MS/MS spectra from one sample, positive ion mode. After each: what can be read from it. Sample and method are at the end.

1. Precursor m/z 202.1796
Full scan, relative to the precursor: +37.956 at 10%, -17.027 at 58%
{60.0815, 9} <C3H10N+ (C8H14O2 lost)>
{62.0606, 10} <C2H8NO+ (C9H16O lost)>
{98.0602, 7} <C5H8NO+ (C6H16O lost)>
{102.0916, 25} <C5H12NO+ (C6H12O lost)>
{132.0652, 3}
{144.0652, 7}
{148.9765, 9}
{156.0387, 8}
{156.1014, 6}
{156.9754, 7}
{178.9575, 7}
{184.0964, 3}
{184.1330, 6}
{202.1798, 100} <C11H24NO2+ precursor>
Assignment: Ion formula C11H24NO2+; adduct and structure open. Confidence 0.96. It comes off at 151 s. Energy setting: 30.

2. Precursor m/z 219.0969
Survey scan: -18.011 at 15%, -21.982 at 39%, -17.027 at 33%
{84.0448, 45} <C4H6NO+ (C4H9NO4 lost)>
{90.0553, 19} <C3H8NO2+ (C5H7NO3 lost)>
{129.0650, 2}
{130.0498, 100} <C5H8NO3+ (C3H7NO2 lost)>
{131.0540, 3}
{147.0764, 5} <C5H11N2O3+ (C3H4O2 lost)>
{156.0651, 1}
{173.0922, 6} <C7H13N2O3+ (CH2O2 lost)>
{184.0602, 32} <C8H10NO4+ (H2O + NH3 lost)>
{185.0641, 1}
{190.9512, 2}
{200.1278, 4}
{202.0700, 5}
{203.1422, 2}
Assignment: C8H15N2O5+; most likely C8H14N2O5 as [M+H]+. No structure assigned. Confidence 0.98. It comes off at 153 s. Energy setting: 30.
Possible structures for C8H14N2O5 [M+H]+ (probability): N-lactoylglutamine, CC(O)C(=O)NC(CCC(N)=O)C(=O)O, p=49%; something else, p=51%

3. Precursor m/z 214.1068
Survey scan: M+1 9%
{57.0705, 2}
{70.0657, 41} <C4H8N+ (C6H8O4 lost)>
{71.0689, 2}
{95.0494, 4}
{116.0707, 12} <C5H10NO2+ (C5H6O2 lost)>
{140.0704, 5} <C7H10NO2+ (C3H6O2 lost)>
{141.0003, 13}
{141.0782, 100}
{142.0862, 16} <C7H12NO2+ (C3H4O2 lost)>
{154.0623, 4}
{158.0267, 6}
{168.1016, 19} <C9H14NO2+ (CH2O2 lost)>
{190.9503, 3}
{214.1070, 57} <C10H16NO4+ precursor>
Assignment: C10H16NO4+; most likely C10H15NO4 as [M+H]+. No structure assigned. Confidence 0.94. It comes off at 159 s. Energy setting: 30.

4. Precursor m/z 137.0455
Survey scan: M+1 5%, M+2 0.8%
{81.0704, 1}
{94.0403, 1} <C4H4N3+ (HNCO lost)>
{95.0858, 1}
{110.0348, 1} <C4H4N3O+ (HCN lost)>
{119.0350, 1} <C5H3N4+ (H2O lost)>
{137.0456, 100} <C5H5N4O+ precursor>
Assignment: Ion formula C5H5N4O+; adduct and structure open. Likely class: Imidazopyrimidines. Confidence 1.00. It comes off at 161 s. Energy setting: 30.

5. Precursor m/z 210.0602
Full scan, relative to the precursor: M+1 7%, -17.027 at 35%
{70.0658, 20}
{86.0969, 26}
{95.0860, 11}
{109.1009, 8}
{129.0181, 100} <C5H5O4+ (CH7NO3 lost)>
{136.1123, 7}
{139.0031, 13}
{147.0285, 63} <C5H7O5+ (CH5NO2 lost)>
{148.9769, 8}
{157.0129, 60} <C6H5O5+ (2 H2O + NH3 lost)>
{164.1078, 14}
{175.0244, 19} <C6H7O6+ (H2O + NH3 lost)>
{181.0976, 15}
{205.9265, 21}
Assignment: Ion formula C6H12NO7+; adduct and structure open. Confidence 1.00. It comes off at 162 s. Energy setting: 30.

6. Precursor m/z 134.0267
{69.0341, 5} <C4H5O+ (H3NOS lost)>
{70.0657, 5} <C4H8N+ (O2S lost)>
{74.0241, 23} <C2H4NO2+ (C2H4S lost)>
{86.0968, 17}
{87.0266, 6}
{87.1001, 49}
{88.0219, 100} <C3H6NS+ (CH2O2 lost)>
{88.0396, 19} <C3H6NO2+ (CH2S lost)>
{105.0698, 5}
{106.0654, 5}
{107.0491, 8}
{107.0856, 17}
{116.0708, 5}
{134.0268, 21} <C4H8NO2S+ precursor>
Assignment: C4H8NO2S+; most likely C4H7NO2S as [M+H]+. No structure assigned. Confidence 0.96. It comes off at 174 s. Energy setting: 30.
Possible structures for C4H7NO2S [M+H]+ (probability): Thiazolidine-4-carboxylic acid, O=C(O)C1CSCN1, p=49%; 2-amino-4-sulfanylidenebutanoic acid, NC(CC=S)C(=O)O, p=5%; 3,4-dihydro-2H-1,3-thiazole-1-carboxylic acid, O=C(O)S1=CCNC1, p=3%; something else, p=43%

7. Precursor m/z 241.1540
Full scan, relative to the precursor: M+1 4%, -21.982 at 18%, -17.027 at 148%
{57.0705, 1}
{58.0658, 2} <C3H8N+ (C9H13NO3 lost)>
{84.0448, 2} <C4H6NO+ (C8H15NO2 lost)>
{84.0809, 1} <C5H10N+ (C7H11NO3 lost)>
{95.0857, 1} <C7H11+ (C5H10N2O3 lost)>
{128.1070, 1} <C7H14NO+ (C5H7NO2 lost)>
{195.1124, 1}
{196.0960, 1}
{198.1484, 16} <C11H20NO2+ (HNCO lost)>
{241.1541, 100} <C12H21N2O3+ precursor>
Assignment: Tentative composition C12H21N2O3+. Confidence 0.62. It comes off at 176 s. Energy setting: 30.
Possible structures (probability): Lorbamate, CCCC(C)(COC(N)=O)COC(=O)NC1CC1 as [M+H-H2O]+, p=15%; N,N-dimethyl-prolyl-proline, C[N+]1(C)CCCC1C(=O)N1CCCC1C(=O)O as [M]+, p=4%; something else, p=81%

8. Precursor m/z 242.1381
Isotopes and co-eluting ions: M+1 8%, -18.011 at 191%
{58.0658, 12} <C3H8N+ (C9H12O4 lost)>
{84.0447, 4}
{86.0968, 2}
{95.0856, 6} <C7H11+ (C5H9NO4 lost)>
{114.0547, 4} <C5H8NO2+ (C7H12O2 lost)>
{123.0806, 3}
{128.0706, 2}
{155.9739, 2}
{166.1225, 4}
{173.9843, 9}
{197.0013, 4}
{198.1486, 100} <C11H20NO2+ (CO2 lost)>
{199.1524, 6}
{242.1380, 78} <C12H20NO4+ precursor>
Assignment: Ion formula C12H20NO4+; adduct and structure open. Confidence 0.99. It comes off at 178 s. Energy setting: 30.

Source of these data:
Source: Mus musculus
Instrument: Thermo Q Exactive Orbitrap
Time: day 21 after surgery
Material: kidney
Method: positive mode
Treatment: unilateral ischemia-reperfusion (UIR)
Strain: C57BL/6
This injection: chromatography: Reversed phase; ACQUITY UPLC® HSS T3 column
Study: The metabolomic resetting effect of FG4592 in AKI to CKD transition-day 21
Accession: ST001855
